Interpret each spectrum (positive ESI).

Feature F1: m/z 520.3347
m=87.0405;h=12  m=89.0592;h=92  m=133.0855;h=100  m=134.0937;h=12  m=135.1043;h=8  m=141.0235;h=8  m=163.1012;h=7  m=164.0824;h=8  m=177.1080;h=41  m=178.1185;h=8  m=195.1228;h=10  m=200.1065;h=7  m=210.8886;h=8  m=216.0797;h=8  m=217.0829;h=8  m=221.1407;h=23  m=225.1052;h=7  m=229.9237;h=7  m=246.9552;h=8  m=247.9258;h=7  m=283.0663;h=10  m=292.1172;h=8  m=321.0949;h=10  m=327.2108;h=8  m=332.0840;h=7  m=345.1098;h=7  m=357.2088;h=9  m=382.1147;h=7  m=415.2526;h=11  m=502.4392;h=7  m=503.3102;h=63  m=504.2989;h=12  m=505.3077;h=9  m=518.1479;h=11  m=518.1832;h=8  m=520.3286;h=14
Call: Ion formula C22H50NO12+; adduct and structure open. RT 132 s.
Annotated peaks: 89.0592 = C4H9O2+; 133.0855 = C6H13O3+; 195.1228 = C8H19O5+; 200.1065 = C13H14NO+; 221.1407 = C13H19NO2+•; 283.0663 = C9H15O10+; 415.2526 = C18H39O10+; 504.2989 = C21H46NO12+ (CH4 lost); 520.3286 = C22H50NO12+ (precursor)

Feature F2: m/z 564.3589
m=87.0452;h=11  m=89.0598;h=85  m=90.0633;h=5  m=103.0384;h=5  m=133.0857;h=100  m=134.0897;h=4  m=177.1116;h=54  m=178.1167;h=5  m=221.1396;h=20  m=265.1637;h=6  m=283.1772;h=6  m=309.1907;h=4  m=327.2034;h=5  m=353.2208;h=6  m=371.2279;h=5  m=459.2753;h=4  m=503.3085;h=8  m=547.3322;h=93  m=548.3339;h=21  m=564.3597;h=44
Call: Ion formula C24H54NO13+; adduct and structure open. Class: Organooxygen compounds. RT 133 s.
Annotated peaks: 89.0598 = C4H9O2+; 103.0384 = C4H7O3+; 133.0857 = C6H13O3+; 177.1116 = C8H17O4+; 221.1396 = C13H19NO2+•; 265.1637 = C12H25O6+; 309.1907 = C14H29O7+; 371.2279 = C16H35O9+; 547.3322 = C24H51O13+ (NH3 lost); 564.3597 = C24H54NO13+ (precursor)

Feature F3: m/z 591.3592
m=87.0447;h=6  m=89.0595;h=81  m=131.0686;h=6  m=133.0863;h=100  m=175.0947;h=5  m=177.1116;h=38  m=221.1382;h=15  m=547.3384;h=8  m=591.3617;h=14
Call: Best structure, with high confidence: HO-PEG13-OH, OCCOCCOCCOCCOCCOCCOCCOCCOCCOCCOCCOCCOCCO (C26H54O14, [M+H]+). Class: Organooxygen compounds. RT 137 s.
Candidates for C26H54O14 [M+H]+, with the chance of each: HO-PEG13-OH, OCCOCCOCCOCCOCCOCCOCCOCCOCCOCCOCCOCCOCCO (93%); other (7%)
Annotated peaks: 87.0447 = C4H7O2+; 89.0595 = C4H9O2+; 133.0863 = C6H13O3+; 177.1116 = C8H17O4+; 221.1382 = C10H21O5+; 591.3617 = C26H55O14+ (precursor)

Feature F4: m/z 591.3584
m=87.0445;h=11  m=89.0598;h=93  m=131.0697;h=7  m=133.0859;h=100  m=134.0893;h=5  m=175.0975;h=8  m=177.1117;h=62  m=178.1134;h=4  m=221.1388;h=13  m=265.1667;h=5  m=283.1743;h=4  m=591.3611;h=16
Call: [M+H]+ of HO-PEG13-OH (C26H54O14); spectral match. OCCOCCOCCOCCOCCOCCOCCOCCOCCOCCOCCOCCOCCO. RT 138 s.
Annotated peaks: 87.0445 = C4H7O2+; 89.0598 = C4H9O2+; 131.0697 = C6H11O3+; 133.0859 = C6H13O3+; 177.1117 = C8H17O4+; 221.1388 = C10H21O5+; 591.3611 = C26H55O14+ (precursor)

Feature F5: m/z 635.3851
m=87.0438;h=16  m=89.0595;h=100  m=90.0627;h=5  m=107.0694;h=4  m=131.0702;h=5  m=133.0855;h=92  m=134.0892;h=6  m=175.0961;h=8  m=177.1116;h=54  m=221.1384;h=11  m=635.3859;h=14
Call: Ion formula C28H59O15+; adduct and structure open. Class: Organooxygen compounds. RT 142 s.
Annotated peaks: 87.0438 = C4H7O2+; 89.0595 = C4H9O2+; 107.0694 = C4H11O3+; 131.0702 = C6H11O3+; 133.0855 = C6H13O3+; 175.0961 = C8H15O4+; 177.1116 = C8H17O4+; 221.1384 = C10H21O5+; 635.3859 = C28H59O15+ (precursor)

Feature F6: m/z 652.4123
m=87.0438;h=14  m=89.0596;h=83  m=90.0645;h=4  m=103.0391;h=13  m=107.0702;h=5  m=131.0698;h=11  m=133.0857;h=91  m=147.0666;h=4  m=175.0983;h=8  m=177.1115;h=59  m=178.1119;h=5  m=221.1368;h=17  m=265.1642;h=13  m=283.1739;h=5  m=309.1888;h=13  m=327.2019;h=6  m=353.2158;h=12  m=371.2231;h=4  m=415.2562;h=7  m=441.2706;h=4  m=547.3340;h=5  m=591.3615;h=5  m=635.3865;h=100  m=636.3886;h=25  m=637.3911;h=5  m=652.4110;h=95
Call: Level 3: C28H58O15 | [M+NH4]+ | HO-PEG14-OH or isomer | O(CCOCCOCCOCCOCCO)CCOCCOCCOCCOCCOCCOCCOCCOCCO. RT 144 s.
Annotated peaks: 87.0438 = C4H7O2+; 89.0596 = C4H9O2+; 131.0698 = C6H11O3+; 133.0857 = C6H13O3+; 177.1115 = C8H17O4+; 221.1368 = C10H21O5+; 353.2158 = C16H33O8+; 635.3865 = C28H59O15+ (NH3 lost); 652.4110 = C28H62NO15+ (precursor)

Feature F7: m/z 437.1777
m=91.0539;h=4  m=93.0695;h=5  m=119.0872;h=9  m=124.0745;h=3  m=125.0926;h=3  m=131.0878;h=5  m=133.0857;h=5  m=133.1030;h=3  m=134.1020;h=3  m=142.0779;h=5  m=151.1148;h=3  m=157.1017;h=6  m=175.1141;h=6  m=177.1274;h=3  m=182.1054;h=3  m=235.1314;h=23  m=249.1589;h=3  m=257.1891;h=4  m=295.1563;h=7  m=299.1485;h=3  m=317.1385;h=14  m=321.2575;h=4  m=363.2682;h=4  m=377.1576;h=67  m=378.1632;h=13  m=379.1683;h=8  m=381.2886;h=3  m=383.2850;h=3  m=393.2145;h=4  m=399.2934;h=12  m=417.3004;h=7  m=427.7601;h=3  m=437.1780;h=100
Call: Likely formula C20H30O9 ([M+Na]+, ion C20H30NaO9+). Class: Carboxylic acids and derivatives. RT 175 s.
Candidates for C20H30O9 [M+Na]+, with the chance of each: C=C(CCOC(C)=O)CC1CC(OC(C)=O)C(OC(C)=O)C(CCOC(C)=O)O1 (11%); CC(=O)OC(C)CC(CC(CC1CC2CC(CC(=O)O2)O1)OC(C)=O)OC(C)=O (in silico) (9%); CC(=O)OC(C)CC(CC(CC1CC(OC(C)=O)C=CO1)OC(C)=O)OC(C)=O (in silico) (5%); C=CC(CC(COC(C)=O)OC(C)=O)OC(C=C)CC(COC(C)=O)OC(C)=O (4%); other (71%)
Annotated peaks: 91.0539 = C7H7+; 93.0695 = C7H9+; 125.0926 = C6H14NaO+; 133.0857 = C6H13O3+; 157.1017 = C12H13+; 177.1274 = C12H17O+; 235.1314 = C14H19O3+; 257.1891 = C18H25O+; 299.1485 = C15H23O6+; 317.1385 = C18H21O5+; 437.1780 = C20H30NaO9+ (precursor)

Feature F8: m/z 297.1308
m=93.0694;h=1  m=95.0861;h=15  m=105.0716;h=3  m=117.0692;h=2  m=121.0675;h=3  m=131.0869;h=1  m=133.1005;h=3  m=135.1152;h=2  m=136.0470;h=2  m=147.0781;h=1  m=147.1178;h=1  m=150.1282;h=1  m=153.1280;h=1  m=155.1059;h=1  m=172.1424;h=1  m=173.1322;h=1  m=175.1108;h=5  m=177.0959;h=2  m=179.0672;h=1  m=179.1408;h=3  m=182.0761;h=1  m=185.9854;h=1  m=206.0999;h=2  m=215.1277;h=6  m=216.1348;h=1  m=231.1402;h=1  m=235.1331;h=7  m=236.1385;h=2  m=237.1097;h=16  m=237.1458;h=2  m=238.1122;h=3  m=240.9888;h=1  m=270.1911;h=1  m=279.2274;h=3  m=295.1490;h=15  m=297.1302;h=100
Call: Ion formula C13H22NaO6+; adduct and structure open. RT 177 s.
Candidates for C13H22O6 [M+Na]+, with the chance of each: 4,7-diacetyloxyheptyl acetate, CC(=O)OCCCC(CCCOC(C)=O)OC(C)=O (17%); CC(=O)OCCCCC(OC(C)=O)C(C)OC(C)=O (in silico) (5%); other (78%)
Annotated peaks: 93.0694 = C7H9+; 95.0861 = C7H11+; 117.0692 = C9H9+; 133.1005 = C10H13+; 147.0781 = C8H12NaO+; 153.1280 = C10H17O+; 155.1059 = C9H15O2+; 175.1108 = C12H15O+; 179.0672 = C8H12NaO3+; 179.1408 = C10H20NaO+; 215.1277 = C11H19O4+ (C2H3NaO2 lost); 237.1097 = C11H18NaO4+ (C2H4O2 lost); 297.1302 = C13H22NaO6+ (precursor)

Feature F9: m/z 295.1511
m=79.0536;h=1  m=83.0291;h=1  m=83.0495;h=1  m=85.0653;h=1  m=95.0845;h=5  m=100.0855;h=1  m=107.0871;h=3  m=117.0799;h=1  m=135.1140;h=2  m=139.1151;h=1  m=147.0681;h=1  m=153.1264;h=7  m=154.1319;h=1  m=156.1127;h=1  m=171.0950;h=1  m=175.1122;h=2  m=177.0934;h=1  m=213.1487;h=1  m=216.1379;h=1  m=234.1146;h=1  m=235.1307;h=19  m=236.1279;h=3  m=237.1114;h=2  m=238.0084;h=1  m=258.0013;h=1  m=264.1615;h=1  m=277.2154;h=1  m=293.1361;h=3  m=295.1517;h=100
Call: Likely formula C14H24O5 ([M+Na]+, ion C14H24NaO5+). RT 179 s.
Candidates for C14H24O5 [M+Na]+, with the chance of each: CC(=O)OC1CC(C(C)(C)O)C(OC(C)=O)CC1C (32%); CC(=O)OCC(C)C1OCC(OC(C)=O)C(C)C1C (5%); CCC1(C(C)C)OC(OC(C)=O)C(OC(C)=O)C1C (5%); [(3R,4S)-2-acetyloxy-4,5,5-triethyloxolan-3-yl] acetate, CCC1C(OC(C)=O)C(OC(C)=O)OC1(CC)CC (4%); other (54%)
Annotated peaks: 79.0536 = C6H7+; 83.0495 = C5H7O+; 85.0653 = C5H9O+; 95.0845 = C7H11+; 153.1264 = C10H17O+; 175.1122 = C12H15O+; 213.1487 = C12H21O3+ (C2H3NaO2 lost); 235.1307 = C12H20NaO3+ (C2H4O2 lost); 295.1517 = C14H24NaO5+ (precursor)

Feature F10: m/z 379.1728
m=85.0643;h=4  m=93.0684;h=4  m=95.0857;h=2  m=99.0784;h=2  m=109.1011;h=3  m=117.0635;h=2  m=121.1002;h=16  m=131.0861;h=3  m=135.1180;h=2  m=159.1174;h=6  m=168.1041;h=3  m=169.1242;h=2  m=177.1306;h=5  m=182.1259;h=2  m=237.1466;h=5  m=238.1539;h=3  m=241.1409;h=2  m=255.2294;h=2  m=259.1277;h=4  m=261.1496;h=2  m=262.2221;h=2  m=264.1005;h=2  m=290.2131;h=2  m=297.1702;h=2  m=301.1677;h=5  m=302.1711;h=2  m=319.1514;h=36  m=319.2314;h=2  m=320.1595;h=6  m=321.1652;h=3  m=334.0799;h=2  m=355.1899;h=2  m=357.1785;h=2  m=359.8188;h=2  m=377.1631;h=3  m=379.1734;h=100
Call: Likely formula C18H28O7 ([M+Na]+, ion C18H28NaO7+). Class: Carboxylic acids and derivatives. RT 185 s.
Annotated peaks: 85.0643 = C5H9O+; 95.0857 = C7H11+; 109.1011 = C8H13+; 121.1002 = C9H13+; 131.0861 = C10H11+; 159.1174 = C12H15+; 237.1466 = C12H22NaO3+; 241.1409 = C11H22NaO4+; 297.1702 = C16H25O5+ (C2H3NaO2 lost); 319.1514 = C16H24NaO5+ (C2H4O2 lost); 321.1652 = C16H26NaO5+ (C2H2O2 lost); 379.1734 = C18H28NaO7+ (precursor)

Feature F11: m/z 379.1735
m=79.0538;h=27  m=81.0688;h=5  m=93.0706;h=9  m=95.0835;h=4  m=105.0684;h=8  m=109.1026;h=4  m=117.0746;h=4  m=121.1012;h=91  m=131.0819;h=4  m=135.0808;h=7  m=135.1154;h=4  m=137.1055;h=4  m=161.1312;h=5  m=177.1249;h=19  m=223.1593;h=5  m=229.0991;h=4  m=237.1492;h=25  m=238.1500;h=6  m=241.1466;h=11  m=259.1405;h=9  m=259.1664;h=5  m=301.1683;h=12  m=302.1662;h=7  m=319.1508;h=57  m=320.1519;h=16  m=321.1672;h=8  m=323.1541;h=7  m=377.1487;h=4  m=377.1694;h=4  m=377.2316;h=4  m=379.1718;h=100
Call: Likely formula C18H28O7 ([M+Na]+, ion C18H28NaO7+). Class: Carboxylic acids and derivatives. RT 186 s.
Annotated peaks: 79.0538 = C6H7+; 81.0688 = C6H9+; 93.0706 = C7H9+; 121.1012 = C9H13+; 135.0808 = C9H11O+; 161.1312 = C12H17+; 177.1249 = C10H18NaO+; 237.1492 = C14H21O3+; 259.1664 = C15H24NaO2+; 319.1508 = C16H24NaO5+ (C2H4O2 lost); 321.1672 = C16H26NaO5+ (C2H2O2 lost)

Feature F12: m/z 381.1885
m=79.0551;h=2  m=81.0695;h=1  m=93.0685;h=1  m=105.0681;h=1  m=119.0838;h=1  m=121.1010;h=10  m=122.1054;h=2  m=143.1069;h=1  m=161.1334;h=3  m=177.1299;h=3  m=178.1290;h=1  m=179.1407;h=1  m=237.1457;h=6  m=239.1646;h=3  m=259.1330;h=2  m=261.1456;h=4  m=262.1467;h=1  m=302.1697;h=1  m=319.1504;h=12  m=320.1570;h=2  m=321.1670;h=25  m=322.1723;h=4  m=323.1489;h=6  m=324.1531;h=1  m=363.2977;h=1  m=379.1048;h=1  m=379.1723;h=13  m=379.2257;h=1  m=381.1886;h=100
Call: Likely formula C18H30O7 ([M+Na]+, ion C18H30NaO7+). RT 189 s.
Candidates for C18H30O7 [M+Na]+, with the chance of each: 2-[6-(2,4-diacetyloxybutyl)-3-methyloxan-2-yl]ethyl acetate, CC(=O)OCCC(CC1CCC(C)C(CCOC(C)=O)O1)OC(C)=O (16%); other (84%)
Annotated peaks: 81.0695 = C6H9+; 121.1010 = C9H13+; 143.1069 = C8H15O2+; 179.1407 = C10H20NaO+; 237.1457 = C12H22NaO3+; 239.1646 = C14H23O3+; 259.1330 = C16H19O3+; 261.1456 = C14H22NaO3+; 319.1504 = C16H24NaO5+ (C2H6O2 lost); 321.1670 = C16H26NaO5+ (C2H4O2 lost); 381.1886 = C18H30NaO7+ (precursor)

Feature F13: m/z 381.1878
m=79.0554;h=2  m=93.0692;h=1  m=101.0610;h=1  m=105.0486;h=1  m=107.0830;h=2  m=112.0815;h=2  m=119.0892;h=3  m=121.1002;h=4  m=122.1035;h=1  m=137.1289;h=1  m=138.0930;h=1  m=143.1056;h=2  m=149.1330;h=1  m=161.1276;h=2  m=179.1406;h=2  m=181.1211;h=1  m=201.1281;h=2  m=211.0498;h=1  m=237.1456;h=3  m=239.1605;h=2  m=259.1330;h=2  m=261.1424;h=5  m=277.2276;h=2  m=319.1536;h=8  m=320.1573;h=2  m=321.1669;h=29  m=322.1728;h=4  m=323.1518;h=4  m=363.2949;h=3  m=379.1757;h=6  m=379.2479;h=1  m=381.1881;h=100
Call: Likely formula C18H30O7 ([M+Na]+, ion C18H30NaO7+). RT 191 s.
Candidates for C18H30O7 [M+Na]+, with the chance of each: 2-[6-(2,4-diacetyloxybutyl)-3-methyloxan-2-yl]ethyl acetate, CC(=O)OCCC(CC1CCC(C)C(CCOC(C)=O)O1)OC(C)=O (15%); other (85%)
Annotated peaks: 93.0692 = C7H9+; 121.1002 = C9H13+; 143.1056 = C8H15O2+; 149.1330 = C11H17+; 179.1406 = C10H20NaO+; 181.1211 = C11H17O2+; 237.1456 = C12H22NaO3+; 239.1605 = C12H24NaO3+; 259.1330 = C16H19O3+; 321.1669 = C16H26NaO5+ (C2H4O2 lost); 381.1881 = C18H30NaO7+ (precursor)

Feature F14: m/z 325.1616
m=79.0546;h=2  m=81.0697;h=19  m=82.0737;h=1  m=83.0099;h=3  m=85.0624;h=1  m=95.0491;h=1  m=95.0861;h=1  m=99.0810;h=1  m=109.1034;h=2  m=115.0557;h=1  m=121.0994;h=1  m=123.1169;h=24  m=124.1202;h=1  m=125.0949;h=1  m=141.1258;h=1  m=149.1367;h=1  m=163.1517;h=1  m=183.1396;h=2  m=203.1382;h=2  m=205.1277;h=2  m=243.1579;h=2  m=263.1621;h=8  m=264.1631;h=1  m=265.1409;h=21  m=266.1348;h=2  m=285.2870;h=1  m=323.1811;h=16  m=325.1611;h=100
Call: Likely formula C15H26O6 ([M+Na]+, ion C15H26NaO6+). RT 205 s.
Candidates for C15H26O6 [M+Na]+, with the chance of each: 2,2-bis(acetyloxymethyl)heptyl acetate, CCCCCC(COC(C)=O)(COC(C)=O)COC(C)=O (8%); (3,6-diacetyloxy-2,4-dimethylheptyl) acetate, CC(=O)OCC(C)C(OC(C)=O)C(C)CC(C)OC(C)=O (8%); other (84%)
Annotated peaks: 79.0546 = C6H7+; 81.0697 = C6H9+; 83.0099 = C2H4NaO2+; 95.0491 = C6H7O+; 95.0861 = C7H11+; 99.0810 = C6H11O+; 123.1169 = C9H15+; 125.0949 = C8H13O+; 243.1579 = C13H23O4+ (C2H3NaO2 lost); 263.1621 = C14H24NaO3+ (CH2O3 lost); 265.1409 = C13H22NaO4+ (C2H4O2 lost); 325.1611 = C15H26NaO6+ (precursor)

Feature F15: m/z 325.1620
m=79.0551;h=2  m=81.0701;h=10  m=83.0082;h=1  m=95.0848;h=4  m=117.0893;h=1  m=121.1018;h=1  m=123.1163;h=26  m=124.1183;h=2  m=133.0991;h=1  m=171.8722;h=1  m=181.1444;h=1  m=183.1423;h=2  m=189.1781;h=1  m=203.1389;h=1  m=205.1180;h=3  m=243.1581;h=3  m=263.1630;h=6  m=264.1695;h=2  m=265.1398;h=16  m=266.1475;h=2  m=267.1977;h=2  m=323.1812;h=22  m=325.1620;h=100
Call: Likely formula C15H26O6 ([M+Na]+, ion C15H26NaO6+). RT 207 s.
Candidates for C15H26O6 [M+Na]+, with the chance of each: 2,2-bis(acetyloxymethyl)heptyl acetate, CCCCCC(COC(C)=O)(COC(C)=O)COC(C)=O (8%); (3,6-diacetyloxy-2,4-dimethylheptyl) acetate, CC(=O)OCC(C)C(OC(C)=O)C(C)CC(C)OC(C)=O (8%); other (84%)
Annotated peaks: 81.0701 = C6H9+; 95.0848 = C7H11+; 121.1018 = C9H13+; 123.1163 = C9H15+; 243.1581 = C13H23O4+ (C2H3NaO2 lost); 265.1398 = C13H22NaO4+ (C2H4O2 lost); 325.1620 = C15H26NaO6+ (precursor)

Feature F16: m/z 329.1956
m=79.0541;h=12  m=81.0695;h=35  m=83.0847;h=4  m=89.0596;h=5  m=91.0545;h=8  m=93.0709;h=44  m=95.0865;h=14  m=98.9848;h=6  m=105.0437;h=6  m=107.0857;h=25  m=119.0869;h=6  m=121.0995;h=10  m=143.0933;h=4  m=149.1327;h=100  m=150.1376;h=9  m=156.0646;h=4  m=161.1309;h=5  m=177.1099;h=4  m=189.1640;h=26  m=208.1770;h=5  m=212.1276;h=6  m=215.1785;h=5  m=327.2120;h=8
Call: Likely formula C17H28O6 ([M+H]+, ion C17H29O6+). RT 208 s.
Annotated peaks: 79.0541 = C6H7+; 81.0695 = C6H9+; 83.0847 = C6H11+; 89.0596 = C4H9O2+; 91.0545 = C7H7+; 107.0857 = C8H11+; 149.1327 = C11H17+; 189.1640 = C14H21+; 215.1785 = C16H23+

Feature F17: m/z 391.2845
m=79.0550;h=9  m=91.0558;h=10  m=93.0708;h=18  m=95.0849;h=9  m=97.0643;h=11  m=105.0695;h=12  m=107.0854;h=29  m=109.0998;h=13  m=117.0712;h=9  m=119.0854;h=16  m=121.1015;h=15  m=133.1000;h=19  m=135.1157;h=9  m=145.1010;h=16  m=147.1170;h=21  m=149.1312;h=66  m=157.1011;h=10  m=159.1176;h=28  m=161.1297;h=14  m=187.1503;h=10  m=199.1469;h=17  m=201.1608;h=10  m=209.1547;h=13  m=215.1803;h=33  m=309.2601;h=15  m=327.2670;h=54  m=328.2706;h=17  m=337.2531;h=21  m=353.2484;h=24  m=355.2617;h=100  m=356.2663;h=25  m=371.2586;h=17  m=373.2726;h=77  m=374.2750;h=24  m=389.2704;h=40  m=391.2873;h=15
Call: Likely formula C24H38O4 ([M+H]+, ion C24H39O4+). RT 210 s.
Candidates for C24H38O4 [M+H]+, with the chance of each: 12-Ketolithocholic acid, CC(CCC(=O)O)C1CCC2C3CCC4CC(O)CCC4(C)C3CC(=O)C12C (20%); 3beta-Hydroxy-11-oxo-5beta-cholan-24-oic Acid, CC(CCC(=O)O)C1CCC2C3CCC4CC(O)CCC4(C)C3C(=O)CC12C (6%); 3a,7k-chenodeoxy-cholic-acid, CC(CCC(=O)O)C1CCC2C3C(=O)CC4CC(O)CCC4(C)C3CCC12C (6%); 7beta-Hydroxy-12-oxo-5beta-cholan-24-oic Acid, CC(CCC(=O)O)C1CCC2C3C(O)CC4CCCCC4(C)C3CC(=O)C12C (3%); other (65%)
Annotated peaks: 79.0550 = C6H7+; 95.0849 = C7H11+; 97.0643 = C6H9O+; 105.0695 = C8H9+; 107.0854 = C8H11+; 119.0854 = C9H11+; 121.1015 = C9H13+; 133.1000 = C10H13+; 135.1157 = C10H15+; 145.1010 = C11H13+; 147.1170 = C11H15+; 149.1312 = C11H17+; 157.1011 = C12H13+; 199.1469 = C15H19+; 327.2670 = C23H35O+ (CH2O2 + H2O lost); 337.2531 = C24H33O+ (3 H2O lost); 355.2617 = C24H35O2+ (2 H2O lost); 373.2726 = C24H37O3+ (H2O lost); 391.2873 = C24H39O4+ (precursor)

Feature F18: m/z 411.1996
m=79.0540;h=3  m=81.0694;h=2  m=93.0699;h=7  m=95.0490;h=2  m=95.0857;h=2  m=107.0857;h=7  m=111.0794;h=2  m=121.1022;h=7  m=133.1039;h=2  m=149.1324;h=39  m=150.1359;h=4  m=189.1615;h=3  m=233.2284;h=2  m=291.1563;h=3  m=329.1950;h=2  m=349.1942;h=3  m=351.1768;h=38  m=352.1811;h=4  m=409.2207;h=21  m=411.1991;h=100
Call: Likely formula C19H32O8 ([M+Na]+, ion C19H32NaO8+). Class: Carboxylic acids and derivatives. RT 212 s.
Annotated peaks: 79.0540 = C6H7+; 81.0694 = C6H9+; 93.0699 = C7H9+; 95.0490 = C6H7O+; 95.0857 = C7H11+; 107.0857 = C8H11+; 111.0794 = C7H11O+; 149.1324 = C11H17+; 291.1563 = C15H24NaO4+; 329.1950 = C17H29O6+ (C2H3NaO2 lost); 351.1768 = C17H28NaO6+ (C2H4O2 lost); 411.1991 = C19H32NaO8+ (precursor)

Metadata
Organism: Homo sapiens
MS platform: maXis
Material: feces (swab extract)
Extract: 90% ethanol
Data set: AMG 500 09202016
